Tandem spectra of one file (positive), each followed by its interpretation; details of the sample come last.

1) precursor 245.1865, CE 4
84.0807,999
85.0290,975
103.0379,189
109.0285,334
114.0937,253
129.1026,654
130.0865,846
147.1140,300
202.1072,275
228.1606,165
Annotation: C12H25N2O3+; most likely C12H24N2O3 as [M+H]+. No structure assigned.
Peak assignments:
228.1606 C12H22NO3+ (NH3 lost)
147.1140 C6H15N2O2+ (C6H10O lost)
130.0865 C6H12NO2+ (C6H13NO lost)
129.1026 C6H13N2O+ (C6H12O2 lost)
109.0285 C6H5O2+ (C6H20N2O lost)
85.0290 C4H5O2+ (C8H20N2O lost)
84.0807 C5H10N+ (C7H15NO3 lost)
Structure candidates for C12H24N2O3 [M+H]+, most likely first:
2-amino-6-(hexanoylamino)hexanoic acid, CCCCCC(=O)NCCCCC(N)C(=O)O (40%)
6-amino-2-(hexanoylamino)hexanoic acid, CCCCCC(=O)NC(CCCCN)C(=O)O (8%)
not listed (52%)

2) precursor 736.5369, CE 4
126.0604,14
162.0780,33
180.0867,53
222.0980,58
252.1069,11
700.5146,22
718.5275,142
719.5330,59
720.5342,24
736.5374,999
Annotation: C42H74NO9+; most likely C42H73NO9 as [M+H]+. No structure assigned.
Peak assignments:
736.5374 precursor
718.5275 C42H72NO8+ (H2O lost)
700.5146 C42H70NO7+ (2 H2O lost)
222.0980 C8H16NO6+
180.0867 C6H14NO5+
Structure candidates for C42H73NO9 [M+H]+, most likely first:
CC(CC(O)C(O)C(O)C(O)COC1C(N)C(O)C(O)C1(O)CO)C1CCC2(C)C1CCC1(C)C2C=CC2C3(C)CCC(C)C(C)(C)C3CCC21C (32%)
not listed (68%)

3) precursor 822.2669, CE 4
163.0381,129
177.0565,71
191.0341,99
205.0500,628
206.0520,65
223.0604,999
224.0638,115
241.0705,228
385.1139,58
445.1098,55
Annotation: C34H48NO22+; most likely C34H44O22 as [M+NH4]+. No structure assigned.
Peak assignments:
445.1098 C29H17O5+
385.1139 C17H21O10+
241.0705 C11H13O6+
223.0604 C11H11O5+
205.0500 C11H9O4+
191.0341 C10H7O4+

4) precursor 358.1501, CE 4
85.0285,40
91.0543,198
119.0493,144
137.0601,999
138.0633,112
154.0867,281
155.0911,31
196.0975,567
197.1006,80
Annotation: C16H24NO8+; most likely C16H23NO8 as [M+H]+. No structure assigned.
Peak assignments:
196.0975 C10H14NO3+ (C6H10O5 lost)
154.0867 C8H12NO2+
137.0601 C8H9O2+
119.0493 C8H7O+
91.0543 C7H7+
Structure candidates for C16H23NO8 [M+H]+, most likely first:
CC(=O)NCCc1ccc(O)c(OC2OC(CO)C(O)C(O)C2O)c1 (in silico) (12%)
CC(=O)NCCc1ccc(OC2OC(CO)C(O)C(O)C2O)c(O)c1 (in silico) (7%)
not listed (81%)

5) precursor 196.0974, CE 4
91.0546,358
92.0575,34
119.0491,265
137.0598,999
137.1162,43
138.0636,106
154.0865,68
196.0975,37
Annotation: [M+H]+ of N-Acetyldopamine (C10H13NO3); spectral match. N(CCc1ccc(O)c(O)c1)C(C)=O Possibly an in-source product of scan 4.
Peak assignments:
196.0975 precursor
154.0865 C8H12NO2+ (C2H2O lost)
137.0598 C8H9O2+ (piece *CCc1ccc(O)c(O)c1)
119.0491 C8H7O+ (C2H7NO2 lost)
91.0546 C7H7+ benzyl/tropylium
